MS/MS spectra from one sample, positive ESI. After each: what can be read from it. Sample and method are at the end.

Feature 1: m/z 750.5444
[81.0703 31; 95.0854 47 <C7H11+>; 121.1049 38; 129.0566 48; 131.0844 76; 133.1001 33; 135.1171 65 <C10H15+>; 145.1010 48 <C11H13+>; 159.1185 33; 164.0111 42 <C4H7NO4P+>; 184.0736 545; 185.0793 60; 201.1657 64; 267.2118 34; 294.3145 53 <C20H40N+>; 295.3156 35; 307.2997 98 <C21H39O+>; 308.3029 47; 328.2614 46; 359.2597 1000 <C23H35O3+>; 360.2615 256; 361.2710 70; 392.2927 296 <C20H43NO4P+>; 393.2958 65; 466.3315 39; 609.5255 138 <C41H69O3+>; 610.5266 82; 747.6100 51]
The ion is C43H77NO7P+. Likely class: Glycerophospholipids. Retention 600 s.

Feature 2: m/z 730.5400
[81.0701 22; 121.1046 20; 137.1345 21; 146.9821 22; 184.0728 266; 263.2389 67; 296.2938 43 <C19H38NO+>; 306.2800 38; 327.2921 40; 337.2771 108 <C24H35N+•>; 338.2769 27; 339.2869 149; 392.2974 23; 544.5133 53; 575.5262 20; 589.5201 1000 <C38H69O4+>; 590.5250 381; 591.4825 22; 591.5291 102; 591.5714 53 <C39H75O3+>; 668.5045 49 <C38H71NO6P+ (C2H6O2 lost)>; 669.4968 46; 727.5756 23]
The ion is C40H77NO8P+. Likely class: Glycerophospholipids. Retention 600 s.

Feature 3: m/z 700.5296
[95.0856 26; 121.1003 22; 184.0733 579; 185.0789 22; 263.2361 28; 266.2869 47; 279.2681 107 <C19H35O+>; 306.2791 36; 337.2740 1000 <C21H37O3+>; 338.2763 221; 339.2815 35; 364.2623 145; 559.5092 72 <C37H67O3+>; 560.5126 32; 698.4562 21]
The ion is C39H75NO7P+. Likely class: Glycerophospholipids. Retention 601 s.

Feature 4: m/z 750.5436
[91.0546 37; 93.0707 34; 95.0863 42 <C7H11+>; 105.0710 27; 107.0842 41; 109.1010 29; 119.0838 41; 131.0871 44; 145.1022 68; 147.1183 26; 159.1147 29; 184.0743 366; 185.0771 56; 185.1305 36; 186.0768 44; 201.1655 45; 294.3132 79; 307.2994 127 <C21H39O+>; 328.2639 35; 359.2585 1000 <C23H35O3+>; 360.2624 235; 361.2653 49; 392.2932 178; 393.2962 67; 466.3265 45; 609.5222 106; 610.5284 64; 747.5870 28]
The ion is C43H77NO7P+. Likely class: Glycerophospholipids. Retention 601 s.

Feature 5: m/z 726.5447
[81.0710 33; 95.0853 38; 107.0866 23; 109.1014 31; 120.9659 24; 121.1013 29; 123.1145 31; 161.1288 28; 184.0749 128; 245.2258 29; 263.2370 70 <C18H31O+>; 292.2987 30; 305.2855 40; 306.2782 42 <C20H36NO+>; 337.2271 40; 337.2740 1000 <C21H37O3+>; 338.2767 234; 339.2852 41; 390.2785 188; 391.2780 43; 544.5063 38; 585.5237 119 <C39H69O3+>; 586.5312 29; 589.5204 401 <C38H69O4+>; 590.5245 111; 668.4964 67; 680.4745 49; 723.5139 48]
The ion is C41H77NO7P+. Likely class: Glycerophospholipids. Retention 603 s.

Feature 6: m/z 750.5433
[120.9652 125; 129.0524 66; 145.1018 60 <C11H13+>; 147.1156 47; 161.1329 68 <C12H17+>; 164.0072 336; 184.0734 416; 185.0764 58; 294.3163 128 <C20H40N+>; 305.2843 50 <C21H37O+>; 307.2992 166 <C21H39O+>; 328.2656 58; 359.2577 1000 <C23H35O3+>; 360.2621 258; 361.2641 50; 392.2961 261 <C27H38NO+>; 393.2956 68; 439.2190 75; 466.3308 52 <C23H49NO6P+>; 585.5276 91; 586.5309 62 <C35H73NO3P+>; 607.5097 77 <C41H67O3+>; 608.5043 50; 609.5204 104; 705.4817 441; 706.4830 150; 747.6042 64; 748.5267 367]
The ion is C43H77NO7P+. Retention 611 s.

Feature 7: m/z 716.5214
[95.0871 23; 123.1180 22; 125.0009 22; 184.0737 1000; 185.0801 41 <C9H13O4+>; 239.2348 34; 263.2374 40 <C18H31O+>; 306.2815 27; 337.2744 25; 575.5042 614 <C37H67O4+>; 576.5048 264; 577.5074 55]
The ion is C39H75NO8P+. Likely class: Glycerophospholipids. Retention 613 s.

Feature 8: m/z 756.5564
[125.0008 25; 164.0092 36; 184.0738 1000; 185.0760 34; 263.2360 25; 335.2579 30; 337.2746 110 <C21H37O3+>; 575.5037 228 <C37H67O4+>; 576.5109 54 <C33H71NO4P+>; 590.5193 32; 615.5348 213 <C40H71O4+>; 616.5383 84; 617.5193 21; 753.5157 23]
The ion is C42H79NO8P+. Retention 618 s.

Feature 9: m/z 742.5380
[95.0871 40; 109.1004 34; 123.1158 34; 135.1165 36; 149.1302 21; 184.0733 623; 263.2361 59 <C18H31O+>; 265.2527 42 <C18H33O+>; 267.2640 24; 306.2809 57; 337.2743 54 <C21H37O3+>; 339.2921 51; 341.3048 22; 599.5059 121 <C39H67O4+>; 600.5087 58; 601.5204 1000 <C39H69O4+>; 602.4287 23; 602.5241 482; 603.5248 107; 604.5298 28; 742.5396 20 <C41H77NO8P+ precursor>]
The ion is C41H77NO8P+. Retention 621 s.

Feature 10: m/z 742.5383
[81.0682 31; 95.0842 31; 107.0860 22; 109.1017 24; 123.1171 30; 135.1191 31; 137.1324 22; 184.0738 587; 185.0776 32; 263.2368 45 <C18H31O+>; 265.2546 31; 306.2796 41 <C20H36NO+>; 308.2959 26; 335.2522 21; 337.2722 50 <C21H37O3+>; 339.2917 37; 341.3082 21; 599.5022 135 <C39H67O4+>; 600.5071 61; 601.5199 1000 <C39H69O4+>; 602.5236 425; 603.5312 89; 604.5383 20]
The ion is C41H77NO8P+. Likely class: Glycerophospholipids. Retention 622 s.

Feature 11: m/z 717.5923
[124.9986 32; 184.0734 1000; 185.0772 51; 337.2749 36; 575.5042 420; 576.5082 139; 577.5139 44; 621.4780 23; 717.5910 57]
Lipid: SM 35:1;O2 (C40H81N2O6P, [M+H]+). Retention 624 s.

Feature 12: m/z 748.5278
[95.0831 36; 119.0849 32; 120.9650 110; 131.0819 32; 135.1176 37; 164.0086 224; 184.0737 1000; 185.0774 89; 186.0802 43; 263.2420 37; 307.2993 47 <C21H39O+>; 337.2758 119 <C24H35N+•>; 359.2571 277 <C23H35O3+>; 360.2626 45; 392.2943 53; 439.2242 37; 585.5256 46 <C39H69O3+>; 589.5184 53 <C38H69O4+>; 604.5283 67 <C38H70NO4+>; 605.5451 96; 607.5057 46; 609.5207 54; 611.5095 48; 705.4824 223 <C41H70O7P+ (C2H5N lost)>; 706.4841 97; 709.4801 42; 746.6006 88; 748.5246 331 <C43H75NO7P+ precursor>]
Best ion formula, uncertain: C43H75NO7P+. Likely class: Glycerophospholipids. Retention 625 s.

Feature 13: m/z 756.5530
[97.1016 22; 146.9797 99; 184.0732 1000; 185.0779 54; 263.2318 24; 306.2784 21; 337.2749 98 <C21H37O3+>; 338.2758 22; 549.4882 29; 571.4652 37; 575.5049 182 <C37H67O4+>; 576.5049 36; 615.5352 440 <C40H71O4+>; 616.5373 218; 617.5300 78; 618.5169 25; 753.5229 29; 754.5358 81; 756.5573 43 <C42H79NO8P+ precursor>]
The ion is C42H79NO8P+. Likely class: Glycerophospholipids. Retention 626 s.

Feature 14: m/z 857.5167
[151.1499 23; 203.0533 24; 265.0068 28; 279.2676 27; 283.0186 1000 <C6H13NaO9P+>; 284.0206 63; 285.0227 31; 305.9802 85; 557.4890 46 <C35H66NaO3+>; 558.4942 23; 575.5083 179; 576.5110 103; 577.5162 27; 597.4860 71; 598.4896 37; 601.5247 21; 615.4904 23; 854.4647 40; 855.4586 42; 857.5178 336 <C43H79NaO13P+ precursor>]
Likely formula C43H79O13P ([M+Na]+, ion C43H79NaO13P+). Likely class: Glycerophospholipids. Retention 626 s.

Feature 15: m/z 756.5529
[109.1049 20; 121.1037 21; 124.9948 26; 146.9823 58; 164.0100 34; 184.0732 1000; 185.0767 33; 263.2371 25; 306.2791 31; 337.2735 59 <C21H37O3+>; 350.2641 21; 549.4815 28; 571.4686 45; 575.5048 205 <C37H67O4+>; 576.5140 36; 612.5427 24; 615.5347 313 <C40H71O4+>; 616.5388 170; 617.5415 48; 695.4597 48; 754.5327 71; 756.5487 27 <C42H79NO8P+ precursor>]
The ion is C42H79NO8P+. Likely class: Glycerophospholipids. Retention 628 s.

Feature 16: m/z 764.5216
[95.0858 29; 109.1022 35; 120.9681 52 <C2H2O4P+>; 125.0009 40; 133.1009 36; 164.0078 73; 184.0739 1000; 185.0794 72; 203.1782 53; 263.2371 33; 306.2796 40 <C20H36NO+>; 330.2802 30; 337.2742 196 <C21H37O3+>; 341.3077 39; 391.2840 37; 575.5020 106 <C37H67O4+>; 576.4615 31; 576.5069 168; 577.5113 51; 601.5187 30; 623.5044 779 <C41H67O4+>; 624.5066 344; 625.5186 112 <C41H69O4+>; 627.5359 138 <C41H71O4+>; 628.5277 50; 762.5932 81; 764.5245 87 <C43H75NO8P+ precursor>]
The ion is C43H75NO8P+. Likely class: Glycerophospholipids. Retention 630 s.

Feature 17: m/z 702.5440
[85.1013 37; 123.1174 22; 124.9984 36; 135.1120 21; 184.0258 28; 184.0724 1000; 185.0760 89; 263.2370 72 <C18H31O+>; 279.2694 33; 306.2796 35; 337.2729 326 <C21H37O3+>; 338.2767 56; 364.2644 53 <C25H34NO+>; 561.5237 500 <C37H69O3+>; 562.5272 224; 563.5300 65; 575.5034 43 <C37H67O4+>]
The ion is C39H77NO7P+. Likely class: Glycerophospholipids. Retention 632 s.

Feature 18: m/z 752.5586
[109.1010 60 <C8H13+>; 120.9651 70; 135.1180 71; 146.9818 285; 164.0085 157; 184.0733 732; 307.3080 67; 328.2647 178 <C22H34NO+>; 337.2737 131 <C21H37O3+>; 359.2563 193 <C23H35O3+>; 360.2628 76; 392.2959 77 <C27H38NO+>; 549.4897 135 <C35H65O4+>; 571.4749 139; 589.5098 68; 608.5228 60; 609.5218 65; 611.5407 1000 <C41H71O3+>; 612.5442 597; 613.5493 135; 615.5295 309; 616.5364 98; 695.4598 135; 706.4886 135; 707.4905 131; 709.4774 80; 749.5284 120; 750.5287 130]
The ion is C43H79NO7P+. Likely class: Glycerophospholipids. Retention 632 s.

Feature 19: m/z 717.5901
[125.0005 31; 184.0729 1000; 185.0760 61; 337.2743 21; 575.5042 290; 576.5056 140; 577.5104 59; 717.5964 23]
Fragments are those of a sphingomyelin. Mass fits SM 35:1;O2, C40H81N2O6P, as [M+H]+. Only the total of carbons and double bonds is known. Retention 633 s.

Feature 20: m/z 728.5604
[95.0858 21; 97.1015 27; 109.1017 28; 121.1019 24; 184.0734 1000; 185.0770 29; 306.2802 42 <C20H36NO+>; 307.2974 42; 335.2596 140 <C21H35O3+>; 336.2639 29; 337.2734 237 <C21H37O3+>; 338.2774 59; 390.2795 27; 585.5265 33; 587.5413 367 <C39H71O3+>; 588.5466 168; 589.5216 96 <C38H69O4+>; 590.5255 34]
The ion is C41H79NO7P+. Likely class: Glycerophospholipids. Retention 639 s.

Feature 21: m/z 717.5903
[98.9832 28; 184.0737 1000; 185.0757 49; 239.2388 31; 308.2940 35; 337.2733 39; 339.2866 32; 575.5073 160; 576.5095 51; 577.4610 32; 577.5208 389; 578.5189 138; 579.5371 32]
Lipid: SM 35:1;O2 (C40H81N2O6P, [M+H]+). Retention 647 s.

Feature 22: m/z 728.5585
[85.1009 31; 95.0860 30; 97.1030 52; 111.1182 88; 119.0838 32; 121.1016 35; 123.1169 44 <C9H15+>; 125.1315 26; 155.0112 31; 184.0732 812; 263.2362 50 <C18H31O+>; 289.2838 27; 306.2806 81 <C20H36NO+>; 307.2961 65; 321.2839 29; 335.2547 197; 336.2617 43; 337.2756 347; 338.2765 61; 390.2822 46; 392.2888 47; 466.3257 36; 585.5306 60; 587.5408 1000 <C39H71O3+>; 588.4314 28; 588.5419 474; 589.5403 119; 590.5325 51]
The ion is C41H79NO7P+. Likely class: Glycerophospholipids. Retention 650 s.

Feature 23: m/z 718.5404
[163.1508 33; 184.0735 849; 185.0765 63; 239.2362 62 <C16H31O+>; 240.2412 36; 265.2538 61 <C18H33O+>; 308.2982 45; 313.2591 30; 575.5059 140 <C37H67O4+>; 576.5095 43; 577.4183 34; 577.5179 1000 <C37H69O4+>; 578.5229 422; 579.5294 65]
The ion is C39H77NO8P+. Likely class: Glycerophospholipids. Retention 653 s.

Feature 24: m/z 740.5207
[123.1165 90 <C9H15+>; 164.0102 83 <C4H7NO4P+>; 184.0737 184; 263.2377 76 <C18H31O+>; 265.2555 57; 337.2702 73; 556.5074 56 <C37H66NO2+>; 599.5026 1000 <C39H67O4+>; 600.5064 472; 601.5202 321 <C39H69O4+>; 602.5198 75; 603.5305 103; 680.4897 55; 697.4762 109; 737.4964 100; 738.5087 74; 740.5222 132 <C41H75NO8P+ precursor>]
The ion is C41H75NO8P+. Retention 655 s.

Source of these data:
Source given for the study: food metagenome
Instrument: maXis
Food category: food_source_complex
Setting: solid material, frozen
Material: Horse
Method: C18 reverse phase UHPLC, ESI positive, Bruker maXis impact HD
Extract: ethanol-water (19:1)
Project: GFOP - Food - Beverage - Data set 1
Tags: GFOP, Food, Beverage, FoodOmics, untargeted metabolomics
